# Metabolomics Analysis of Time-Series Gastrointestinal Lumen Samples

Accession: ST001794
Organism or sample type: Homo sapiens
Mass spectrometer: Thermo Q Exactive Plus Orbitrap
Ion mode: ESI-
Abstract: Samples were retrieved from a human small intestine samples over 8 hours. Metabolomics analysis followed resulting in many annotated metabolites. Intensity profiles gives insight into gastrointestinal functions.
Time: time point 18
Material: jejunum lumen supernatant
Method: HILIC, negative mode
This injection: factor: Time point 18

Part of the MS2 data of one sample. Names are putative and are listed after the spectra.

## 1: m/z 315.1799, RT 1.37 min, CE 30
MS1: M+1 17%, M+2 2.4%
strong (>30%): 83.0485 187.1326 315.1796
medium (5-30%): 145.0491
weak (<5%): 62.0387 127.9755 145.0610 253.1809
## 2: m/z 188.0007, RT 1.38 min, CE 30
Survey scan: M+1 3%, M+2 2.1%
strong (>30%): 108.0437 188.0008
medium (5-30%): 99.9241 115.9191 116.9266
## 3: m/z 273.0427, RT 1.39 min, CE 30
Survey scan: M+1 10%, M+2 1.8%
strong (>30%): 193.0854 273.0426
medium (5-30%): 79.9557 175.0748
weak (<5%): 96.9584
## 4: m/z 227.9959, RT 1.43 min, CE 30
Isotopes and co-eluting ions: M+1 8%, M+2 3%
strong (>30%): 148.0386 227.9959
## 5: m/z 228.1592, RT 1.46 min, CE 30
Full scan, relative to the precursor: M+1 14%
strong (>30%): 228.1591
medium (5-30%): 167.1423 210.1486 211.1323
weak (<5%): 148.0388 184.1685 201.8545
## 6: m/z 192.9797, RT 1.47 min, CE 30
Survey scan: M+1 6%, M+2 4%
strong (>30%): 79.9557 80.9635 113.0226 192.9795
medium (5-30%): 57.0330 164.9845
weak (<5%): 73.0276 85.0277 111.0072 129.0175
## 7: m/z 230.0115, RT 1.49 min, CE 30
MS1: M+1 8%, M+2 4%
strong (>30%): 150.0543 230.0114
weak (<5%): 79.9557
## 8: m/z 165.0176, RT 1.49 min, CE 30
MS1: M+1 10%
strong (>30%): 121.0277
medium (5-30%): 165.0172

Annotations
1 (315.1799): C16H27O6-; most likely C16H28O6 as [M-H]-. No structure assigned. Class: Fatty Acyls.
Structure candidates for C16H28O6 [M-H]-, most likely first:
  16% O=C(O)CCCCCCCCCOC(=O)CCCCC(=O)O (in silico)
  84% other
Peak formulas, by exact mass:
  m/z 83.0485 C5H7O-
  m/z 145.0491 C6H9O4- (loss of C10H18O2)
  m/z 187.1326 C10H19O3- (loss of C6H8O3)
  m/z 315.1796 precursor
2 (188.0007): C6H6NO4S-; most likely C6H7NO4S as [M-H]-. No structure assigned.
Structure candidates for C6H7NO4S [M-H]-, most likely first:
  6% (3-aminophenyl) hydrogen sulfate, Nc1cccc(OS(=O)(=O)O)c1
  4% Cc1ccc(OS(=O)(=O)O)cn1 (in silico)
  4% 4-aminophenyl hydrogen sulfate, Nc1ccc(OS(=O)(=O)O)cc1
  86% other
Peak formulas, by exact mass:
  m/z 108.0437 C6H6NO- (loss of SO3)
  m/z 188.0008 precursor
3 (273.0427): C11H13O6S-; most likely C11H14O6S as [M-H]-. No structure assigned. Class: Organic sulfuric acids and derivatives.
Structure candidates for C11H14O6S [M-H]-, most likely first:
  11% [4-(4-hydroxybut-1-enyl)-2-methoxyphenyl] hydrogen sulfate, COc1cc(C=CCCO)ccc1OS(=O)(=O)O
  6% COc1cc(C=CC(C)O)ccc1OS(=O)(=O)O (in silico)
  83% other
Peak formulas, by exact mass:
  m/z 96.9584 HO4S- (loss of C11H12O2)
  m/z 175.0748 C11H11O2- (loss of H2O4S)
  m/z 193.0854 C11H13O3- (loss of SO3)
  m/z 273.0426 precursor
4 (227.9959): C8H6NO5S-; most likely C8H7NO5S as [M-H]-. No structure assigned.
Structure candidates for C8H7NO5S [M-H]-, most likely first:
  9% Cc1nc2cc(S(=O)(=O)O)c(O)cc2o1 (in silico)
  5% (5-hydroxy-1H-indol-6-yl) hydrogen sulfate, O=S(=O)(O)Oc1cc2[nH]ccc2cc1O
  3% O=C1Cc2ccc(OS(=O)(=O)O)cc2N1 (in silico)
  83% other
Peak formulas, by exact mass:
  m/z 148.0386 C8H6NO2- (loss of SO3)
  m/z 227.9959 precursor
5 (228.1592): C12H22NO3-; most likely C12H23NO3 as [M-H]-. No structure assigned. Class: Fatty Acyls.
Structure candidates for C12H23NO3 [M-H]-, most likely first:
  12% 12-amino-12-oxododecanoic acid, NC(=O)CCCCCCCCCCC(=O)O (in silico)
  88% other
Peak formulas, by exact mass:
  m/z 167.1423 C11H19O- (loss of CH3NO2)
  m/z 184.1685 C11H22NO- (loss of CO2)
  m/z 210.1486 C12H20NO2- (loss of H2O)
  m/z 211.1323 C12H19O3- (loss of NH3)
  m/z 228.1591 precursor
6 (192.9797): C5H5O6S-; most likely C5H6O6S as [M-H]-. No structure assigned.
Peak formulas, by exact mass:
  m/z 57.0330 C3H5O- (loss of C2O5S)
  m/z 80.9635 HO3S- (loss of C5H4O3)
  m/z 113.0226 C5H5O3- (loss of SO3)
  m/z 164.9845 C4H5O5S- (loss of CO)
  m/z 192.9795 precursor
7 (230.0115): [M-H]- of C8H9NO5S: Paracetamol sulfate, CC(=O)Nc1ccc(OS(=O)(=O)O)cc1.
Structure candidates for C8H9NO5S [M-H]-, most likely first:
  96% Paracetamol sulfate, CC(=O)Nc1ccc(OS(=O)(=O)O)cc1
  4% other
Peak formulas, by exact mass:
  m/z 150.0543 C8H8NO2- from *Oc1ccc(NC(C)=O)cc1
  m/z 230.0114 precursor
8 (165.0176): C8H5O4-; most likely C8H6O4 as [M-H]-. No structure assigned.
Peak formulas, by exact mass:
  m/z 121.0277 C7H5O2- (loss of CO2)
  m/z 165.0172 precursor
